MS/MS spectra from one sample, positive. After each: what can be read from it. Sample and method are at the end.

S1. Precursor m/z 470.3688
57.0342,9[C3H5O+]  59.0499,100[C3H7O+]  69.9323,3  82.0544,2  117.0913,28[C6H13O2+]  175.1327,5[C9H19O3+]  198.2514,2
What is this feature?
C23H52NO8+; most likely C23H48O8 as [M+NH4]+. No structure assigned. Likely class: Organooxygen compounds. It comes off at 3.1 min.
Possible structures for C23H48O8 [M+NH4]+ (probability): CCOCC(C)OCC(C)OCC(C)OCC(C)OCC(C)OCC(C)OCC(C)O, p=0.19 | CCOC(C)COC(C)COC(C)COC(C)COC(C)COC(C)COC(C)CO, p=0.18 | not listed, p=0.63

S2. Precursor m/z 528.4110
57.0343,10[C3H5O+]  59.0498,100[C3H7O+]  79.1029,6  89.0602,25[C4H9O2+]  117.0916,26[C6H13O2+]  175.1325,8[C9H19O3+]  237.9548,5  303.3105,11  350.2546,6  359.1035,7
What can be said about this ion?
C26H58NO9+; most likely C26H54O9 as [M+NH4]+. No structure assigned. Likely class: Organooxygen compounds. It comes off at 3.3 min.
Possible structures for C26H54O9 [M+NH4]+ (probability): CCOC(C)COC(C)COC(C)COC(C)COC(C)COC(C)COC(C)COC(C)CO, p=0.35 | CCOCC(C)OCC(C)OCC(C)OCC(C)OCC(C)OCC(C)OCC(C)OCC(C)O, p=0.19 | not listed, p=0.46

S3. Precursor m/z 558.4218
57.0342,14[C3H5O+]  59.0498,100[C3H7O+]  99.0804,3  115.0756,5[C6H11O2+]  117.0915,21[C6H13O2+]  174.8256,2  175.1328,3  298.6821,2  303.3333,6  374.0312,2  391.1546,2
Annotation?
Best structure, with high confidence: PPG (9), CC(O)COC(C)COC(C)COC(C)COC(C)COC(C)COC(C)COC(C)COC(C)CO (C27H56O10, [M+NH4]+). Likely class: Organooxygen compounds. It comes off at 3.9 min.
Possible structures for C27H56O10 [M+NH4]+ (probability): PPG (9), CC(O)COC(C)COC(C)COC(C)COC(C)COC(C)COC(C)COC(C)COC(C)CO, p=0.97 | not listed, p=0.03

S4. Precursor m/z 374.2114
79.0549,3[C6H7+]  93.0702,1  103.0546,11[C8H7+]  105.0701,1  107.0494,10[C7H7O+]  121.0651,1  131.0493,8[C9H7O+]  149.0597,1  196.1123,1[C14H14N+ (loss of C11H14O2)]  199.0866,15  210.1273,1  226.1589,34[C16H20N+ (loss of C9H8O2)]  227.0816,9  254.1172,1  283.1570,2  328.1450,1  344.1650,2[C23H22NO2+ (loss of C2H6)]  374.2113,100[C25H28NO2+ precursor]
Best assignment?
Composition C25H28NO2+; not identified further. It comes off at 3.8 min.

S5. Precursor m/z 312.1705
84.0811,3  85.0398,2  86.0972,14[C5H12N+]  113.1074,5[C6H13N2+ (loss of C12H9NO2)]  129.0687,2  130.0652,31[C9H8N+ (loss of C9H14N2O2)]  141.1023,5[C7H13N2O+ (loss of C11H9NO)]  143.0730,14[C10H9N+•]  144.0809,95[C10H10N+ (loss of C8H12N2O2)]  154.0649,24[C11H8N+ (loss of C7H14N2O2)]  156.0807,9[C11H10N+ (loss of C7H12N2O2)]  157.0950,2  169.0968,2  171.0917,26[C11H11N2+ (loss of C7H11NO2)]  172.0991,5  182.0601,100[C12H8NO+ (loss of C6H14N2O)]  183.0918,7[C12H11N2+ (loss of C6H11NO2)]  184.0756,3  185.0701,2  199.0869,31[C12H11N2O+ (loss of C6H11NO)]  213.0666,4  239.1537,3  241.1706,2  267.1493,14[C17H19N2O+ (loss of CH3NO)]  284.1747,4  295.1429,6  303.3268,6  312.1688,46[C18H22N3O2+ precursor]
Annotation?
Composition C18H22N3O2+; not identified further. It comes off at 3.5 min.

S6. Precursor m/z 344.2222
91.0545,5[C7H7+]  95.0861,5[C7H11+]  97.1014,5[C7H13+]  103.0546,6[C8H7+]  109.1019,4[C8H13+]  119.0489,5[C8H7O+]  120.0807,7[C8H10N+]  121.1009,4[C9H13+]  123.0442,14[C7H7O2+]  135.1196,4  136.1120,10[C9H14N+]  138.1278,8[C9H16N+]  147.0438,6[C9H7O2+ (loss of C12H23NO)]  150.1277,6[C10H16N+ (loss of C11H14O3)]  164.1446,4[C11H18N+ (loss of C10H12O3)]  165.0541,9[C9H9O3+ (loss of C12H21N)]  174.1286,8[C12H16N+ (loss of C9H14O3)]  178.1591,9[C12H20N+ (loss of C9H10O3)]  179.1430,16[C12H19O+ (loss of C9H11NO2)]  180.1747,30[C12H22N+ (loss of C9H8O3)]  219.0836,14  220.1344,5[C13H18NO2+ (loss of C8H12O)]  274.1788,5  298.2163,14  302.1754,9[C18H24NO3+ (loss of C3H6)]  303.3271,8  326.2102,5  344.2223,100[C21H30NO3+ precursor]
What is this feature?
C21H30NO3+; most likely C21H29NO3 as [M+H]+. No structure assigned. It comes off at 3.2 min.

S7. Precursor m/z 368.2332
59.0498,1  118.0653,3  136.0619,2  144.0808,5[C10H10N+]  146.0601,27[C9H8NO+]  159.0807,2  170.0595,1  181.1699,100[C11H21N2+ (loss of C11H9NO2)]  188.0706,22[C11H10NO2+ (loss of C11H20N2)]  201.1272,2  204.1743,2  233.1538,1  234.1349,2  239.1756,5[C13H23N2O2+ (loss of C9H7N)]  344.9900,4  363.0014,9
Identity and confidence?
Formula C22H29N3O2 ([M+H]+), rings plus double bonds: 10. No structure assigned. It comes off at 3.1 min.

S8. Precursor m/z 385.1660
82.0293,6[C4H4NO+]  116.9856,4  118.0057,7  130.0653,100[C9H8N+]  132.0809,12[C9H10N+]  144.0808,50[C10H10N+]  154.0655,7[C11H8N+]  156.0814,4[C11H10N+]  169.0762,4[C11H9N2+]  170.0604,8[C11H8NO+]  171.0914,4[C11H11N2+]  181.0760,3  182.0605,16[C12H8NO+]  188.0709,6[C11H10NO2+ (loss of C12H11N3)]  198.1268,5  199.0860,6  218.2351,15  226.0965,6  233.9194,4  239.0808,5  240.0778,4[C13H10N3O2+ (loss of C10H11N)]  251.9305,15  254.0920,18  256.1074,5  267.0669,4  271.1239,16[C19H15N2+ (loss of C4H6N2O2)]  303.3339,3  385.1635,13[C23H21N4O2+ precursor]
Identity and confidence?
C23H21N4O2+; most likely C23H20N4O2 as [M+H]+. No structure assigned. Likely class: Indoles and derivatives. It comes off at 3.2 min.
Possible structures for C23H20N4O2 [M+H]+ (probability): O=C1NC(Cc2c[nH]c3ccccc23)C(=O)N2Cc3[nH]c4ccccc4c3CC12, p=0.43 | O=C1NC(Cc2cc3ccccc3[nH]2)C(=O)N2Cc3[nH]c4ccccc4c3CC12, p=0.10 | not listed, p=0.47

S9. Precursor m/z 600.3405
70.0658,100[C4H8N+]  86.0971,9[C5H12N+]  120.0816,7[C8H10N+]  183.1494,45[C10H19N2O+]  203.8283,3  211.1448,15[C11H19N2O2+]  303.3274,5  304.1717,3  322.1759,3  336.7799,4  376.2269,4  477.0528,8
Identity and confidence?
C31H46N5O7+; most likely C31H45N5O7 as [M+H]+. No structure assigned. It comes off at 3.1 min.

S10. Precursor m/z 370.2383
79.0550,1  95.0495,1  103.0547,3[C8H7+]  107.0493,3[C7H7O+]  119.0491,5[C8H7O+]  123.0445,10[C7H7O2+]  131.0495,2[C9H7O+]  136.0620,3  147.0446,4[C9H7O2+]  149.1199,2  165.0550,3[C9H9O3+]  206.1680,2  206.1904,49[C14H24N+ (loss of C9H8O3)]  222.1852,10[C14H24NO+ (loss of C9H8O2)]  229.0755,2  230.0800,2  269.1076,2  270.1109,5  297.1743,1  303.3321,2  334.1783,4  352.1886,5  370.2380,100[C23H32NO3+ precursor]
What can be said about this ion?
Composition C23H32NO3+; not identified further. It comes off at 3.3 min.

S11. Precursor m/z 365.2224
71.0862,1  118.0654,3  124.1121,2  144.0806,5[C10H10N+]  146.0601,28[C9H8NO+]  170.0599,2  172.1151,2  178.1591,100[C12H20N+ (loss of C11H9NO2)]  188.0707,31[C11H10NO2+ (loss of C12H19N)]  236.1647,2  301.0650,2  317.1864,1  337.1956,2  350.9975,4  365.2234,10[C23H29N2O2+ precursor]
What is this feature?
Composition C23H29N2O2+; not identified further. It comes off at 3.3 min.

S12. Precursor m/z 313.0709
69.0705,2  71.0859,2  86.0971,5  98.0966,1  120.0813,2  144.0812,1  152.8627,1  154.1591,29  185.0712,4  186.0744,5  196.1167,1  200.1647,2  203.0368,5  213.0656,3  214.0699,8  217.7901,5  221.0471,4  241.0491,2  255.0665,1  267.1321,4  267.2405,1  270.0531,1  271.1503,3  295.0988,2  298.0079,2  298.0474,86[C16H10O6+•]  298.0863,2  313.0707,100[C17H13O6+ precursor]
Identity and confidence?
C17H13O6+; most likely C17H12O6 as [M+H]+. No structure assigned. It comes off at 3.3 min.

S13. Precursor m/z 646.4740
59.0497,24[C3H7O+]  87.0447,4[C4H7O2+]  89.0601,100[C4H9O2+]  117.0907,6[C6H13O2+]  125.8916,4  125.9037,4  147.1018,21[C7H15O3+]  303.3212,11
Best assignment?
C31H68NO12+; most likely C31H64O12 as [M+NH4]+. No structure assigned. It comes off at 3.9 min.

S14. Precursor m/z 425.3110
57.0341,4[C3H5O+]  59.0498,100[C3H7O+]  117.0915,14[C6H13O2+]  118.0056,2  303.3328,2
What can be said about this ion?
Best structure, with high confidence: PPG (7), CC(O)COC(C)COC(C)COC(C)COC(C)COC(C)COC(C)CO (C21H44O8, [M+H]+). Likely class: Organooxygen compounds. It comes off at 3.0 min.
Possible structures for C21H44O8 [M+H]+ (probability): PPG (7), CC(O)COC(C)COC(C)COC(C)COC(C)COC(C)COC(C)CO, p=0.97 | not listed, p=0.03

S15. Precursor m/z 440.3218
57.0343,8[C3H5O+]  59.0498,100[C3H7O+]  99.0813,6[C6H11O+]  115.0757,14[C6H11O2+]  117.0911,19[C6H13O2+]  190.9574,7  398.7987,6  437.8495,10
Annotation?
C21H46NO8+; most likely C21H42O8 as [M+NH4]+. No structure assigned. Likely class: Organooxygen compounds. It comes off at 3.2 min.
Possible structures for C21H42O8 [M+NH4]+ (probability): CC(O)COC(C)COC(C)COC(C)COC(C)COC(C)COCC1CO1 (in silico), p=0.10 | CC(=O)COC(C)COC(C)COC(C)COC(C)COC(C)COC(C)CO (in silico), p=0.03 | not listed, p=0.87

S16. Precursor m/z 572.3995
59.0498,100[C3H7O+]  117.0915,17[C6H13O2+]  131.0704,25[C6H11O3+]  150.1975,6  198.7705,6  217.8689,39  237.8284,7  303.3416,7  323.9663,6
What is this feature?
C27H58NO11+; most likely C27H54O11 as [M+NH4]+. No structure assigned. It comes off at 3.8 min.
Possible structures for C27H54O11 [M+NH4]+ (probability): CC(O)COC(C)COC(C)COC(C)COC(C)COC(C)COC(C)COC(C)COC(C)C(=O)O (in silico), p=0.10 | CC(O)COC(C)COC(C)COC(C)C(=O)OC(C)COC(C)COC(C)COC(C)COC(C)CO, p=0.08 | CC(O)COC(C)COC(C)COC(C)COC(C)COC(C)COC(C)COC(C)COCCC(=O)O, p=0.07 | not listed, p=0.75

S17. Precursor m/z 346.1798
78.0596,1  79.0550,5[C6H7+]  103.0546,19[C8H7+]  105.0700,2[C8H9+]  107.0496,16[C7H7O+]  121.0652,2  131.0494,15[C9H7O+]  136.0603,1  149.0595,1  167.8356,1  198.1076,2  198.1278,45[C14H16N+ (loss of C9H8O2)]  214.1547,1  214.1789,1  290.0818,2  303.3157,3  303.3496,2  346.1800,100[C23H24NO2+ precursor]
What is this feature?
Composition C23H24NO2+; not identified further. It comes off at 3.4 min.

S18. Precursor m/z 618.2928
70.0658,100[C4H8N+]  116.0708,14[C5H10NO2+]  120.0813,7[C8H10N+]  217.1337,31[C13H17N2O+]  218.7920,4  231.1128,7[C13H15N2O2+]  245.1286,12[C14H17N2O2+]  259.1077,2  263.1394,3  273.1236,2  336.3787,1  356.1591,9  360.1934,1
What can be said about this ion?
C33H40N5O7+; most likely C33H39N5O7 as [M+H]+. No structure assigned. It comes off at 2.9 min.
Possible structures for C33H39N5O7 [M+H]+ (probability): O=C1CCC(C(=O)NC(Cc2ccccc2)C(=O)N2CCCC2C(=O)NC(Cc2ccccc2)C(=O)N2CCCC2C(=O)O)N1 (in silico), p=0.12 | CC(O)C(=O)NC(Cc1c[nH]c2ccccc12)C(=O)N1CCCC1C(=O)NC(Cc1ccccc1)C(=O)N1CCCC1C(=O)O (in silico), p=0.08 | not listed, p=0.80

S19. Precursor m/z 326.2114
79.0548,4[C6H7+]  103.0546,18[C8H7+]  105.0703,1  107.0495,15[C7H7O+]  121.0651,1  131.0493,15[C9H7O+ (loss of C12H21NO)]  149.0597,1  149.1199,1  162.1281,1  178.1591,38[C12H20N+ (loss of C9H8O2)]  199.0856,1  217.0099,1  226.1582,1  235.1559,1  259.0539,1  321.1854,1  326.2113,100[C21H28NO2+ precursor]
Annotation?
Composition C21H28NO2+; not identified further. Likely class: Phenylpropanoic acids. It comes off at 3.1 min.

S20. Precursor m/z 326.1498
121.0649,2  131.0489,1  165.1687,1  178.1595,4  185.0506,2  185.0709,87[C11H9N2O+ (loss of C7H11NO2)]  194.0722,1  206.1907,2  213.0658,100[C12H9N2O2+ (loss of C6H11NO)]  215.2439,1  280.1445,30[C17H18N3O+ (loss of CH2O2)]  303.3274,4  326.1485,12[C18H20N3O3+ precursor]
Best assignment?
C18H20N3O3+; most likely C18H19N3O3 as [M+H]+. No structure assigned. It comes off at 3.7 min.
Possible structures for C18H19N3O3 [M+H]+ (probability): CC(C)CC(NC(=O)c1cc2c(cn1)[nH]c1ccccc12)C(=O)O, p=0.22 | CCC(C)C(NC(=O)c1cc2c(cn1)[nH]c1ccccc12)C(=O)O, p=0.18 | not listed, p=0.60

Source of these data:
Study organism: Staphylococcus
Acquired on: Q Exactive HF
Preparation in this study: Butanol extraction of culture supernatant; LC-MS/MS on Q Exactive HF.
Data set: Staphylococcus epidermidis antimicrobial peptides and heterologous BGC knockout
